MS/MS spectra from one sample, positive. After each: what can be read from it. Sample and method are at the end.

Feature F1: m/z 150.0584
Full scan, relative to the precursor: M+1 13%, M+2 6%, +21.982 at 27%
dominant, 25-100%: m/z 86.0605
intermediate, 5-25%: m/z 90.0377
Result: Ion C5H12NO2S+, likely [M+H]+ of C5H11NO2S; structure open. Estimated probability 0.99. RT 57 s. Collision energy 57.
Peaks:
86.0605: C4H8NO+ loss of CH4OS
90.0377: C3H8NS+ loss of C2H4O2

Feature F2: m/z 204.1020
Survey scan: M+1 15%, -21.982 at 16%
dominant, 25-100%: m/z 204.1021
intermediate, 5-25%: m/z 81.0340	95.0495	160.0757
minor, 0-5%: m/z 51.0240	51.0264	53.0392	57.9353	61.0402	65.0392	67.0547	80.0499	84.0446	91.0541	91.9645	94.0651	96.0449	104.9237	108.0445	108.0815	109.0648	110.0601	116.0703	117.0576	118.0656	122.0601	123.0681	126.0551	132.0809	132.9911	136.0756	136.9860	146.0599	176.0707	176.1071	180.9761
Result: Composition C12H14NO2+; not identified further. Estimated probability 0.95. RT 62 s. Collision energy 57.
Peaks:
51.0240: C4H3+
53.0392: C4H5+
65.0392: C5H5+
67.0547: C5H7+
80.0499: C5H6N+
81.0340: C5H5O+
84.0446: C4H6NO+
91.0541: C7H7+
94.0651: C6H8N+
95.0495: C6H7O+
96.0449: C5H6NO+
108.0445: C6H6NO+ loss of C6H8O
108.0815: C7H10N+ loss of C5H4O2
109.0648: C7H9O+ loss of C5H5NO
110.0601: C6H8NO+ loss of C6H6O
116.0703: C5H10NO2+ loss of C7H4
118.0656: C8H8N+ loss of C4H6O2
122.0601: C7H8NO+ loss of C5H6O
123.0681: C7H9NO+•
126.0551: C6H8NO2+ loss of C6H6
132.0809: C9H10N+ loss of C3H4O2
136.0756: C8H10NO+ loss of C4H4O
146.0599: C9H8NO+ loss of C3H6O
160.0757: C10H10NO+ loss of C2H4O
176.0707: C10H10NO2+ loss of C2H4
176.1071: C11H14NO+ loss of CO
204.1021: C12H14NO2+ precursor

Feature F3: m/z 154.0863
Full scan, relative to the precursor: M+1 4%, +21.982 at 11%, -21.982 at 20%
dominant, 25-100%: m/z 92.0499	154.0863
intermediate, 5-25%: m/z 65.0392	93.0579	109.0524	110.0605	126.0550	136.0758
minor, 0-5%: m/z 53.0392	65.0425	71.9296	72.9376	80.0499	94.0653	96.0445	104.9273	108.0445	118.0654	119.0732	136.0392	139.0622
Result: Composition C8H12NO2+; not identified further. Class: Pyridines and derivatives. Estimated probability 0.99. RT 69 s. Collision energy 57.
Candidates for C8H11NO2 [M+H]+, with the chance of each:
3-(1-oxidopyridin-1-ium-3-yl)propan-1-ol, [O-][n+]1cccc(CCCO)c1: 25%
1-(1-oxidopyridin-1-ium-3-yl)propan-2-ol, CC(O)Cc1ccc[n+]([O-])c1: 10%
not listed: 65%
Peaks:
53.0392: C4H5+
65.0392: C5H5+ loss of C3H7NO2
80.0499: C5H6N+ loss of C3H6O2
92.0499: C6H6N+ loss of C2H6O2
93.0579: C6H7N+•
94.0653: C6H8N+ loss of C2H4O2
96.0445: C5H6NO+ loss of C3H6O
108.0445: C6H6NO+ loss of C2H6O
109.0524: C6H7NO+•
110.0605: C6H8NO+ loss of C2H4O
118.0654: C8H8N+ loss of 2 H2O
126.0550: C6H8NO2+ loss of C2H4
136.0758: C8H10NO+ loss of H2O
154.0863: C8H12NO2+ precursor

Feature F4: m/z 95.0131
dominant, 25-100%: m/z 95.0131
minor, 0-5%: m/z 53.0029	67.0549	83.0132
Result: Composition C5H3O2+; not identified further. Possibly formed in the source. Estimated probability 0.98. RT 60 s. Collision energy 57.
Peaks:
53.0029: C3HO+ loss of C2H2O
95.0131: C5H3O2+ precursor

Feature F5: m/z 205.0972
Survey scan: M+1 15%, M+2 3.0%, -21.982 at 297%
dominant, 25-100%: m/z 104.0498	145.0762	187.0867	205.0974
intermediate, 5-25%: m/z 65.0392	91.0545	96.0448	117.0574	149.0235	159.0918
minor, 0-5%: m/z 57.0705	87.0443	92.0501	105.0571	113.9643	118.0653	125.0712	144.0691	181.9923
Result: Ion C11H13N2O2+, likely [M+H]+ of C11H12N2O2; structure open. Estimated probability 0.98. RT 52 s. Collision energy 57.
Candidates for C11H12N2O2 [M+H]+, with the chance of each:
3-(3-methylimidazo[1,5-a]pyridin-1-yl)propanoic acid, Cc1nc(CCC(=O)O)c2ccccn12: 37%
not listed: 63%
Peaks:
65.0392: C5H5+
91.0545: C7H7+
96.0448: C5H6NO+
104.0498: C7H6N+
118.0653: C8H8N+ loss of C3H5NO2
125.0712: C6H9N2O+ loss of C5H4O
145.0762: C9H9N2+ loss of C2H4O2
159.0918: C10H11N2+ loss of CH2O2
187.0867: C11H11N2O+ loss of H2O
205.0974: C11H13N2O2+ precursor

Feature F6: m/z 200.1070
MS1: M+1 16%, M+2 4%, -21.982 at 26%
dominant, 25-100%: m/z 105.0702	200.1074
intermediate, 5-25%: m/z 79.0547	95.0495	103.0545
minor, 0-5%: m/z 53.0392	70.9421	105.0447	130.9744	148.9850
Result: Composition C13H14NO+; not identified further. Estimated probability 0.99. RT 64 s. Collision energy 57.
Peaks:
79.0547: C6H7+
95.0495: C6H7O+
103.0545: C8H7+ loss of C5H7NO
105.0702: C8H9+ loss of C5H5NO
200.1074: C13H14NO+ precursor

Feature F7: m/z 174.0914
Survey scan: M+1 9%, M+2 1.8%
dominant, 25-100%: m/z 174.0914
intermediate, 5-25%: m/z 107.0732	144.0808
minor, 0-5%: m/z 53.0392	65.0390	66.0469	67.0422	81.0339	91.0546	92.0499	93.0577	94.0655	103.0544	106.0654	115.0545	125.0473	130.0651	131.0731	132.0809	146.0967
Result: Composition C11H12NO+; not identified further. Estimated probability 0.99. RT 51 s. Collision energy 57.
Candidates, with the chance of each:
C[n+]1cccc(Cc2ccco2)c1 as [M]+ (in silico): 6%
5-(furan-2-ylmethyl)-2-methylpyridine, Cc1ccc(Cc2ccco2)cn1 as [M+H]+: 4%
not listed: 90%
Peaks:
53.0392: C4H5+
65.0390: C5H5+
81.0339: C5H5O+ loss of C6H7N
91.0546: C7H7+ loss of C4H5NO
92.0499: C6H6N+ loss of C5H6O
93.0577: C6H7N+•
94.0655: C6H8N+ loss of C5H4O
103.0544: C8H7+ loss of C3H5NO
106.0654: C7H8N+ loss of C4H4O
107.0732: C7H9N+•
115.0545: C9H7+ loss of C2H5NO
130.0651: C9H8N+ loss of C2H4O
131.0731: C9H9N+•
132.0809: C9H10N+ loss of C2H2O
144.0808: C10H10N+ loss of CH2O
146.0967: C10H12N+ loss of CO
174.0914: C11H12NO+ precursor

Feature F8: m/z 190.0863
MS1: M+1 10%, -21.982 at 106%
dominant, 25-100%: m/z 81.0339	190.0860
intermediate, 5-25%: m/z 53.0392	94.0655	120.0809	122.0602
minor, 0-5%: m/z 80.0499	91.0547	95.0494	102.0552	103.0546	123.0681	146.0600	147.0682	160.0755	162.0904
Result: Composition C11H12NO2+; not identified further. Estimated probability 0.99. RT 70 s. Collision energy 57.
Peaks:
53.0392: C4H5+
81.0339: C5H5O+
94.0655: C6H8N+ loss of C5H4O2
95.0494: C6H7O+ loss of C5H5NO
120.0809: C8H10N+ loss of C3H2O2
122.0602: C7H8NO+ loss of C4H4O
190.0860: C11H12NO2+ precursor

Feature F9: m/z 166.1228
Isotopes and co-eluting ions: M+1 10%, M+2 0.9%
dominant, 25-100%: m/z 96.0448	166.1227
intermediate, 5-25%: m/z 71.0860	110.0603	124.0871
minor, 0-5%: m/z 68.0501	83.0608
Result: Composition C10H16NO+; not identified further. Estimated probability 0.99. RT 65 s. Collision energy 57.
Peaks:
71.0860: C5H11+ loss of C5H5NO
96.0448: C5H6NO+ loss of C5H10
110.0603: C6H8NO+ loss of C4H8
166.1227: C10H16NO+ precursor

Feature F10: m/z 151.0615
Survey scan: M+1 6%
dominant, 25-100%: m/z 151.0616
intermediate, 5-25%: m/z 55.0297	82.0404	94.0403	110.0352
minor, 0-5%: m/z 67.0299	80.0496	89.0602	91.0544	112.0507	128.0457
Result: Composition C6H7N4O+; not identified further. Class: Imidazopyrimidines. Estimated probability 1.00. RT 52 s. Collision energy 57.
Peaks:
55.0297: C2H3N2+ loss of C4H4N2O
67.0299: C3H3N2+ loss of C3H4N2O
82.0404: C3H4N3+ loss of C3H3NO
94.0403: C4H4N3+ loss of C2H3NO
110.0352: C4H4N3O+ loss of C2H3N
112.0507: C4H6N3O+ loss of C2HN
151.0616: C6H7N4O+ precursor

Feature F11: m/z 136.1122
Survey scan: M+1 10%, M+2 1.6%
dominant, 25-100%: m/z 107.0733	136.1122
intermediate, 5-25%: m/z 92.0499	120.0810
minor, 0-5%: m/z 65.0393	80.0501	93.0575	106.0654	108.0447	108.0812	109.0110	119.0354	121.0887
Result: Composition C9H14N+; not identified further. Estimated probability 0.99. RT 53 s. Collision energy 57.
Peaks:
92.0499: C6H6N+ loss of C3H8
106.0654: C7H8N+ loss of C2H6
107.0733: C7H9N+•
120.0810: C8H10N+ loss of CH4
136.1122: C9H14N+ precursor

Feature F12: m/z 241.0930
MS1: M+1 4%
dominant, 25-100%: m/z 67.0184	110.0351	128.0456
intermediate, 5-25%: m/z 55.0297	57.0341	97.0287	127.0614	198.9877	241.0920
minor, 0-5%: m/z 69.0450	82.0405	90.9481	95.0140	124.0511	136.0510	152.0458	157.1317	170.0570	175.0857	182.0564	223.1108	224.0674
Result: Composition C9H13N4O4+; not identified further. Estimated probability 1.00. RT 63 s. Collision energy 57.
Peaks:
55.0297: C2H3N2+
57.0341: C3H5O+
67.0184: C4H3O+
82.0405: C3H4N3+
97.0287: C5H5O2+
110.0351: C4H4N3O+
127.0614: C4H7N4O+
128.0456: C4H6N3O2+
136.0510: C6H6N3O+
152.0458: C6H6N3O2+ loss of C3H7NO2
224.0674: C9H10N3O4+ loss of NH3
241.0920: C9H13N4O4+ precursor

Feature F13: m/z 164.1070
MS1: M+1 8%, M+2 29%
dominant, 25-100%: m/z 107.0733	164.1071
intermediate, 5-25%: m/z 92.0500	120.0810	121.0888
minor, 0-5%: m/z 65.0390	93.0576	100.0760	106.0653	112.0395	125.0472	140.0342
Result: Ion C10H14NO+, likely [M+H]+ of C10H13NO; structure open. Estimated probability 0.78. RT 60 s. Collision energy 57.
Candidates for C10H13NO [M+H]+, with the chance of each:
1-(5-ethyl-2-pyridinyl)propan-2-one, CCc1ccc(CC(C)=O)nc1: 12%
not listed: 88%
Peaks:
92.0500: C6H6N+ loss of C4H8O
100.0760: C5H10NO+ loss of C5H4
106.0653: C7H8N+ loss of C3H6O
107.0733: C7H9N+•
120.0810: C8H10N+ loss of C2H4O
121.0888: C8H11N+•
164.1071: C10H14NO+ precursor

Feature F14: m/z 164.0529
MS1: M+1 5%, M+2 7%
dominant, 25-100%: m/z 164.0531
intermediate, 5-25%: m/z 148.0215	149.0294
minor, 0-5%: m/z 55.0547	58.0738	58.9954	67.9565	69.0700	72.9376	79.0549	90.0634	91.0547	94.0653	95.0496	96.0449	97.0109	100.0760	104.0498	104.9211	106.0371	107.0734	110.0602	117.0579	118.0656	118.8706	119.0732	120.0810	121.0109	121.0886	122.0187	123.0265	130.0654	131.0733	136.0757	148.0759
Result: Ion C9H10NS+, likely [M+H]+ of C9H9NS; structure open. Estimated probability 0.76. RT 66 s. Collision energy 57.
Peaks:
55.0547: C4H7+
58.9954: C2H3S+
79.0549: C6H7+ loss of C3H3NS
91.0547: C7H7+ loss of C2H3NS
94.0653: C6H8N+ loss of C3H2S
97.0109: C5H5S+ loss of C4H5N
104.0498: C7H6N+ loss of C2H4S
107.0734: C7H9N+•
118.0656: C8H8N+ loss of CH2S
120.0810: C8H10N+ loss of CS
121.0109: C7H5S+ loss of C2H5N
123.0265: C7H7S+ loss of C2H3N
130.0654: C9H8N+ loss of H2S
131.0733: C9H9N+•
148.0215: C8H6NS+ loss of CH4
149.0294: C8H7NS+•
164.0531: C9H10NS+ precursor

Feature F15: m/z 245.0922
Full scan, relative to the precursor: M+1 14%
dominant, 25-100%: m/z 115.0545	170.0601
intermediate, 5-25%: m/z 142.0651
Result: Ion C13H13N2O3+, likely [M+H]+ of C13H12N2O3; structure open. Estimated probability 0.96. RT 62 s. Collision energy 57.
Candidates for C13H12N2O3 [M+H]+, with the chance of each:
2-[3-(1H-indol-2-yl)prop-2-enoylamino]acetic acid, O=C(O)CNC(=O)C=Cc1cc2ccccc2[nH]1: 21%
Indolyl-3-acryloylglycine, O=C(O)CNC(=O)C=Cc1c[nH]c2ccccc12: 18%
not listed: 61%
Peaks:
115.0545: C9H7+
142.0651: C10H8N+
170.0601: C11H8NO+ loss of C2H5NO2

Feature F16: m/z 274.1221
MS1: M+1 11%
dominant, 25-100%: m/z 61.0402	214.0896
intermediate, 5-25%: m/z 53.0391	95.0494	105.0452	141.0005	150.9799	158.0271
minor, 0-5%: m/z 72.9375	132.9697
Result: Best formula C11H19N3O3S as [M+H]+; not identified further. RT 57 s. Collision energy 57.
Peaks:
53.0391: C4H5+
95.0494: C6H7O+
105.0452: C6H5N2+
132.9697: C2HN2O3S+
141.0005: C6H5O2S+
158.0271: C6H8NO2S+
214.0896: C10H16NO2S+ loss of CH4N2O

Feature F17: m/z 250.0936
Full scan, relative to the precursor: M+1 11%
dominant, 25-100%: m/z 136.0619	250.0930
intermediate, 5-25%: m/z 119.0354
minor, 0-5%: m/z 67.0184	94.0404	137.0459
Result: Ion C10H12N5O3+, likely [M+H]+ of C10H11N5O3; structure open. Estimated probability 0.85. RT 50 s. Collision energy 57.
Candidates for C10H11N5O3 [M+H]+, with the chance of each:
Nc1ncnc2c1ncn2C1OC(CO)C=C1O: 10%
Nc1ncnc2c1ncn2C1C=C(O)C(CO)O1 (in silico): 6%
Nc1ncnc2c1ncn2C1OC(CO)C2OC21: 3%
not listed: 81%
Peaks:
119.0354: C5H3N4+
136.0619: C5H6N5+
137.0459: C5H5N4O+
250.0930: C10H12N5O3+ precursor

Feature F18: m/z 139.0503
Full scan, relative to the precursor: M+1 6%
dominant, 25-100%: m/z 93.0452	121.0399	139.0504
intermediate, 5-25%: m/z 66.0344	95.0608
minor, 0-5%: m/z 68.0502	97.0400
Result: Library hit: Urocanic acid; C6H6N2O2; [M+H]+; O=C(O)C=Cc1cnc[nH]1. Compound class: Azoles. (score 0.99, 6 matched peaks). RT 66 s. Collision energy 57.
Peaks:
66.0344: C4H4N+ loss of C2H3NO2
68.0502: C4H6N+ loss of C2HNO2
93.0452: C5H5N2+ loss of CH2O2
95.0608: C5H7N2+ loss of CO2
97.0400: C4H5N2O+ loss of C2H2O
121.0399: C6H5N2O+ loss of H2O
139.0504: C6H7N2O2+ precursor

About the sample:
MS platform: Thermo Q Exactive HF hybrid Orbitrap
Run type: medium control
Material: bacterial growth medium
Medium: Brain Heart Infusion
This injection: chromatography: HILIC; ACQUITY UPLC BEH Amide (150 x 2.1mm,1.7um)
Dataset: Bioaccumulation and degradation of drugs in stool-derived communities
